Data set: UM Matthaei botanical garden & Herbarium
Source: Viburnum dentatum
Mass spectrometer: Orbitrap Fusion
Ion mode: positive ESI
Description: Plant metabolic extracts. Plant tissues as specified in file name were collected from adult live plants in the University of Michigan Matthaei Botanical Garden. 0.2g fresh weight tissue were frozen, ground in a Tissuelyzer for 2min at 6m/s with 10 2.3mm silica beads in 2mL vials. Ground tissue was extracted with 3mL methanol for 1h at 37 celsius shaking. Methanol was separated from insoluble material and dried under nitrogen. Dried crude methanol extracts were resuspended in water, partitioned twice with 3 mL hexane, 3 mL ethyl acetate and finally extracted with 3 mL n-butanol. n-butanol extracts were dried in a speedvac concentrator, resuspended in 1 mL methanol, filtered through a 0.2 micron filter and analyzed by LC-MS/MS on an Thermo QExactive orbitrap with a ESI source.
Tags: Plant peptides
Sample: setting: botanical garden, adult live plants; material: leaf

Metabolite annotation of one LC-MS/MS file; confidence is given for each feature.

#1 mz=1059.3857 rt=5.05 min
439.120 -- 100 <C18H24NaO11+>; 541.188 -- 55; 363.141 -- 49 <C17H24NaO7+>; 261.073 -- 43 <C12H14NaO5+>; 279.083 -- 9 <C12H16NaO6+>; 263.089 -- 5 <C12H16NaO5+>
Call: Ion formula C46H68NaO26+; adduct and structure open. Likely class: Prenol lipids.

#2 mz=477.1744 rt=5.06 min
161.059 -- 100; 133.065 -- 64 <C9H9O+>; 179.070 -- 58; 105.070 -- 48 <C8H9+>; 151.075 -- 18 <C9H11O2+>; 197.081 -- 18 <C10H13O4+>; 239.091 -- 9 <C12H15O5+>; 95.049 -- 6 <C6H7O+>
Call: Ion formula C24H29O10+; adduct and structure open.

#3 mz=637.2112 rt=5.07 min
179.070 -- 100; 161.059 -- 34; 151.075 -- 31 <C9H11O2+>; 197.081 -- 21 <C10H13O4+>; 133.065 -- 19 <C9H9O+>; 105.070 -- 13 <C8H9+>; 239.091 -- 12 <C12H15O5+>; 321.096 -- 6 <C16H17O7+>
95.049 -- 6 <C6H7O+>; 123.081 -- 4 <C8H11O+>; 159.044 -- 4 <C10H7O2+>
Call: Ion formula C30H37O15+; adduct and structure open.

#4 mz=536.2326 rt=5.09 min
179.070 -- 100; 161.059 -- 65; 239.091 -- 61 <C12H15O5+>; 95.049 -- 51 <C6H7O+>; 133.065 -- 20 <C9H9O+>; 151.075 -- 18 <C9H11O2+>; 105.070 -- 11 <C8H9+>; 177.054 -- 8 <C10H9O3+>
215.091 -- 7 <C10H15O5+>; 221.080 -- 5 <C12H13O4+>; 237.076 -- 4 <C12H13O5+>
Call: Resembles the [M+NH4]+ spectrum of a known compound (CC(=O)OCC1(O)C(O)CC2C(COC3OC(CO)C(O)C(O)C3O)=COC(OC(=O)CC(C)C)C21, m/z 538.2494); the precursor differs by -H2. Likely C23H34O13, observed as [M+NH4]+. The formula is firmer than the structure.

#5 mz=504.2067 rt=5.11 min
127.039 -- 100 <C6H7O3+>; 145.049 -- 94 <C6H9O4+>; 103.039 -- 60 <C4H7O3+>; 85.029 -- 48 <C4H5O2+>; 163.060 -- 35 <C6H11O5+>; 97.029 -- 18 <C5H5O2+>; 109.029 -- 12 <C6H5O2+>; 271.077 -- 12
181.086 -- 10 <C10H13O3+>; 187.060 -- 9 <C8H11O5+>; 99.044 -- 7 <C5H7O2+>; 247.097 -- 7 <C14H15O4+>; 289.106 -- 6; 247.079 -- 5; 169.050 -- 4 <C8H9O4+>
Call: Likely formula C22H30O12 ([M+NH4]+, ion C22H34NO12+). Likely class: Saccharolipids.

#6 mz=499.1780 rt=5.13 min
319.115 -- 100 <C15H20NaO6+>; 235.057 -- 55 <C10H12NaO5+>; 397.110 -- 45 <C16H22NaO10+>; 203.052 -- 38 <C6H12NaO6+>; 499.178 -- 24 <precursor>; 217.047 -- 12 <C10H10NaO4+>
Call: Likely formula C21H32O12 ([M+Na]+, ion C21H32NaO12+). Likely class: Prenol lipids.
Structure candidates for C21H32O12 [M+Na]+, most likely first: Kanokoside A, CC(C)CC(=O)OC1OC=C(COC2OC(CO)C(O)C(O)C2O)C2C3OC3C(O)(CO)C12 24% | something else 76%

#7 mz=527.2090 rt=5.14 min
425.141 -- 100 <C18H26NaO10+>; 527.213 -- 33 <precursor>; 289.053 -- 15; 287.037 -- 9; 347.147 -- 9 <C17H24NaO6+>; 483.257 -- 5; 287.108 -- 5; 245.080 -- 4 <C14H13O4+>
263.089 -- 4 <C12H16NaO5+>
Call: Level 3: related to the [M+Na]+ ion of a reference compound, CC(=O)OCC1(O)C(O)CC2C(COC3OC(CO)C(O)C(O)C3O)=COC(OC(=O)CC(C)C)C21, with -O (-15.9949 Da). That gives C23H36O12 ([M+Na]+). Treat the relationship as a lead only.

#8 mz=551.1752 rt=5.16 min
153.054 -- 100 <C8H9O3+>; 195.065 -- 69 <C10H11O4+>; 127.039 -- 11 <C6H7O3+>; 111.044 -- 10 <C6H7O2+>; 303.050 -- 7 <C15H11O7+>; 109.029 -- 6 <C6H5O2+>; 339.107 -- 6 <C16H19O8+>
Call: Ion formula C26H31O13+; adduct and structure open.

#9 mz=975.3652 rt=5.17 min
499.178 -- 100 <C21H32NaO12+>; 319.115 -- 93 <C15H20NaO6+>; 397.110 -- 41 <C16H22NaO10+>; 203.052 -- 22 <C6H12NaO6+>; 235.057 -- 20 <C10H12NaO5+>; 217.046 -- 4 <C10H10NaO4+>
Call: Likely formula C21H32O12 ([2M+Na]+, ion C42H64NaO24+). Another ion of the same compound would help confirm this.

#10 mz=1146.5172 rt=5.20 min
179.070 -- 100; 239.091 -- 53 <C12H15O5+>; 95.049 -- 14 <C6H7O+>; 161.059 -- 14; 151.075 -- 10 <C9H11O2+>
Call: Ion formula C50H84NO28+; adduct and structure open. Another ion of the same compound would help confirm this.

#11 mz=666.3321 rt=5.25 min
203.179 -- 100 <C15H23+>; 147.117 -- 34 <C11H15+>; 109.101 -- 29 <C8H13+>; 95.086 -- 27 <C7H11+>; 107.086 -- 26 <C8H11+>; 127.039 -- 21 <C6H7O3+>; 105.019 -- 18 <C3H5O4+>; 81.070 -- 18 <C6H9+>
85.029 -- 17 <C4H5O2+>; 105.070 -- 16 <C8H9+>; 119.086 -- 14 <C9H11+>; 161.132 -- 13 <C12H17+>; 93.070 -- 12 <C7H9+>; 135.117 -- 12 <C10H15+>; 133.101 -- 12 <C10H13+>; 121.101 -- 11 <C9H13+>
145.049 -- 11 <C6H9O4+>; 163.148 -- 9 <C12H19+>; 175.148 -- 9 <C13H19+>; 231.049 -- 7 <C9H11O7+>; 123.117 -- 7 <C9H15+>; 221.190 -- 7 <C15H25O+>
Call: Likely formula C30H48O15 ([M+NH4]+, ion C30H52NO15+).

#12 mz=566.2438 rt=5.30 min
179.070 -- 100; 239.091 -- 46 <C12H15O5+>; 161.059 -- 44; 95.050 -- 41 <C6H7O+>; 151.075 -- 16 <C9H11O2+>; 133.065 -- 10 <C9H9O+>; 105.070 -- 6 <C8H9+>; 221.080 -- 5 <C12H13O4+>
318.068 -- 5
Call: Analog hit: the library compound | CC(=O)OCC1(O)C(O)CC2C(COC3OC(CO)C(O)C(O)C3O)=COC(OC(=O)CC(C)C)C21 | [M+NH4]+ | delta +27.9949 | +CO. Formula C24H36O14, [M+NH4]+. The link is tentative.

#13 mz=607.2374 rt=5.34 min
163.075 -- 100 <C10H11O2+>; 181.086 -- 47 <C10H13O3+>; 135.080 -- 46 <C9H11O+>; 145.065 -- 42 <C10H9O+>; 223.096 -- 34 <C12H15O4+>; 117.070 -- 26 <C9H9+>; 127.039 -- 19 <C6H7O3+>; 529.205 -- 17 <C28H33O10+ loss of C2H6O3>
107.086 -- 16 <C8H11+>; 199.096 -- 15 <C10H15O4+>; 165.091 -- 13 <C10H13O2+>; 147.080 -- 13 <C10H11O+>; 119.085 -- 13 <C9H11+>; 133.065 -- 12 <C9H9O+>; 81.034 -- 10 <C5H5O+>; 607.238 -- 9 <precursor>
161.060 -- 9; 109.029 -- 9 <C6H5O2+>; 105.070 -- 9 <C8H9+>; 241.107 -- 9 <C12H17O5+>; 179.070 -- 9; 69.034 -- 8 <C4H5O+>
Call: Ion formula C30H39O13+; adduct and structure open.

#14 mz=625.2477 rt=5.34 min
163.075 -- 100 <C10H11O2+>; 199.096 -- 98 <C10H15O4+>; 223.096 -- 64 <C12H15O4+>; 181.086 -- 49 <C10H13O3+>; 135.080 -- 47 <C9H11O+>; 145.065 -- 41 <C10H9O+>; 241.107 -- 40 <C12H17O5+>; 323.112 -- 37 <C16H19O7+>
117.070 -- 23 <C9H9+>; 127.039 -- 17 <C6H7O3+>; 107.086 -- 13 <C8H11+>; 133.065 -- 12 <C9H9O+>; 85.029 -- 11 <C4H5O2+>; 547.216 -- 10; 119.085 -- 9 <C9H11+>; 165.091 -- 8 <C10H13O2+>
303.050 -- 8 <C15H11O7+>; 161.059 -- 7; 307.118 -- 7 <C16H19O6+>; 79.055 -- 6 <C6H7+>; 99.044 -- 6 <C5H7O2+>; 151.075 -- 5 <C9H11O2+>
Call: Ion formula C30H41O14+; adduct and structure open.

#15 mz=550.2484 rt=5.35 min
179.070 -- 100; 95.049 -- 32 <C6H7O+>; 239.091 -- 22 <C12H15O5+>; 161.059 -- 21; 151.075 -- 17 <C9H11O2+>; 133.065 -- 7 <C9H9O+>; 94.065 -- 4; 105.070 -- 4 <C8H9+>
Call: Ion formula C24H40NO13+; adduct and structure open.

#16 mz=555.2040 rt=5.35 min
453.136 -- 100 <C19H26NaO11+>; 261.073 -- 30 <C12H14NaO5+>; 363.141 -- 27 <C17H24NaO7+>; 215.052 -- 12 <C7H12NaO6+>; 555.196 -- 11; 421.110 -- 11; 213.037 -- 9 <C7H10NaO6+>; 279.083 -- 9 <C12H16NaO6+>
263.088 -- 5 <C12H16NaO5+>; 179.070 -- 4
Call: Level 3: related to the [M+Na]+ ion of a known compound, CC(=O)OCC1(O)C(O)CC2C(COC3OC(CO)C(O)C(O)C3O)=COC(OC(=O)CC(C)C)C21, with +C (+12.0000 Da). Likely C24H36O13, observed as [M+Na]+. Treat the relationship as a lead only.

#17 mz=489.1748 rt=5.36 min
163.075 -- 100 <C10H11O2+>; 147.044 -- 75 <C9H7O2+>; 181.086 -- 26 <C10H13O3+>; 135.080 -- 22 <C9H11O+>; 107.086 -- 6 <C8H11+>
Call: Best ion formula, uncertain: C25H29O10+.

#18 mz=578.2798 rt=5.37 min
179.070 -- 100; 239.091 -- 27 <C12H15O5+>; 95.049 -- 25 <C6H7O+>; 161.059 -- 21; 151.075 -- 14 <C9H11O2+>; 284.149 -- 10 <C14H22NO5+>; 133.065 -- 7 <C9H9O+>
Call: Likely formula C26H40O13 ([M+NH4]+, ion C26H44NO13+).

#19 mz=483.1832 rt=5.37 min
203.052 -- 100 <C6H12NaO6+>; 483.183 -- 85 <precursor>; 303.120 -- 77 <C15H20NaO5+>; 219.062 -- 29 <C10H12NaO4+>; 381.115 -- 14 <C16H22NaO9+>; 201.052 -- 8 <C10H10NaO3+>
Call: Likely formula C21H32O11 ([M+Na]+, ion C21H32NaO11+).
Structure candidates for C21H32O11 [M+Na]+, most likely first: CC(C)CC(=O)OC1OC=C(COC2OC(CO)C(O)C(O)C2O)C2C=CC(O)(CO)C12 (in silico) 6% | CC(C)CC(=O)OCC12C3OC4(O)CC(C)(O3)C1(OC1OC(CO)C(O)C(O)C1O)CC42 5% | CC(C)CC(=O)OC1OC=C(COC2OC(CO)C(O)C(O)C2O)C2CC(=O)C(C)(O)C12 (in silico) 4% | something else 85%

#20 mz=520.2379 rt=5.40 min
179.070 -- 100; 151.075 -- 22 <C9H11O2+>; 315.107 -- 18 <C14H19O8+>; 205.070 -- 13 <C8H13O6+>; 95.049 -- 11 <C6H7O+>; 178.086 -- 10 <C10H12NO2+>; 161.059 -- 8; 109.029 -- 8 <C6H5O2+>
133.065 -- 7 <C9H9O+>; 127.039 -- 6 <C6H7O3+>; 167.143 -- 6 <C11H19O+>; 85.065 -- 4 <C5H9O+>; 187.060 -- 4 <C8H11O5+>
Call: Likely formula C23H34O12 ([M+NH4]+, ion C23H38NO12+). Likely class: Prenol lipids.

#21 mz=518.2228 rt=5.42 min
127.039 -- 100 <C6H7O3+>; 145.049 -- 93 <C6H9O4+>; 179.070 -- 85; 239.091 -- 71 <C12H15O5+>; 103.039 -- 55 <C4H7O3+>; 163.060 -- 52 <C6H11O5+>; 195.101 -- 51 <C11H15O3+>; 85.029 -- 46 <C4H5O2+>
95.049 -- 33 <C6H7O+>; 161.060 -- 25; 207.101 -- 19 <C12H15O3+>; 97.029 -- 16 <C5H5O2+>; 271.080 -- 16; 303.122 -- 14; 205.086 -- 11 <C12H13O3+>; 285.112 -- 11
219.101 -- 10 <C13H15O3+>; 109.029 -- 10 <C6H5O2+>; 289.091 -- 10 <C12H17O8+>; 187.060 -- 10 <C8H11O5+>; 151.075 -- 10 <C9H11O2+>; 307.102 -- 10 <C12H19O9+>
Call: Likely formula C23H32O12 ([M+NH4]+, ion C23H36NO12+).
Structure candidates for C23H32O12 [M+NH4]+, most likely first: C=CCc1cc(OC)c(OC2OC(COC(=O)CC(C)(O)CC(=O)O)C(O)C(O)C2O)c(OC)c1 (in silico) 22% | something else 78%

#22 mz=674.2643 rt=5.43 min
147.044 -- 100 <C9H7O2+>; 343.117 -- 32 <C19H19O6+>; 161.059 -- 12; 133.065 -- 5 <C9H9O+>
Call: Best ion formula, uncertain: C30H44NO16+.

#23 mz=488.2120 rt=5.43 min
127.039 -- 100 <C6H7O3+>; 145.049 -- 85 <C6H9O4+>; 103.039 -- 56 <C4H7O3+>; 85.029 -- 43 <C4H5O2+>; 163.060 -- 31 <C6H11O5+>; 97.029 -- 18 <C5H5O2+>; 109.029 -- 13 <C6H5O2+>; 271.081 -- 12 <C12H15O7+>
187.060 -- 8; 99.044 -- 7 <C5H7O2+>; 289.091 -- 6 <C12H17O8+>
Call: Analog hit: 2-(hydroxymethyl)-6-[[3,4,5-trihydroxy-6-(4-prop-2-enylphenoxy)oxan-2-yl]methoxy]oxane-3,4,5-triol | C=CCc1ccc(OC2OC(COC3OC(CO)C(O)C(O)C3O)C(O)C(O)C2O)cc1 | [M+NH4]+ | delta +12.0000 | +C. That gives C22H30O11 ([M+NH4]+). The formula is firmer than the structure.

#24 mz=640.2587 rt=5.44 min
147.044 -- 100 <C9H7O2+>; 177.054 -- 31 <C10H9O3+>; 195.065 -- 24 <C10H11O4+>; 309.096 -- 24 <C15H17O7+>; 135.044 -- 10 <C8H7O2+>; 291.086 -- 8 <C15H15O6+>; 165.054 -- 6 <C9H9O3+>; 149.060 -- 5 <C9H9O2+>
Call: Likely formula C30H38O14 ([M+NH4]+, ion C30H42NO14+). Likely class: Cinnamic acids and derivatives.

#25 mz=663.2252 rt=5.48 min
561.157 -- 100 <C25H30NaO13+>; 365.099 -- 27 <C19H18NaO6+>; 663.225 -- 22 <precursor>; 383.109 -- 18 <C19H20NaO7+>; 219.047 -- 12 <C6H12NaO7+>; 367.115 -- 10 <C19H20NaO6+>; 467.167 -- 9 <C24H28NaO8+>; 543.147 -- 7 <C25H28NaO12+>
147.044 -- 5 <C9H7O2+>
Call: Likely formula C30H40O15 ([M+Na]+, ion C30H40NaO15+).
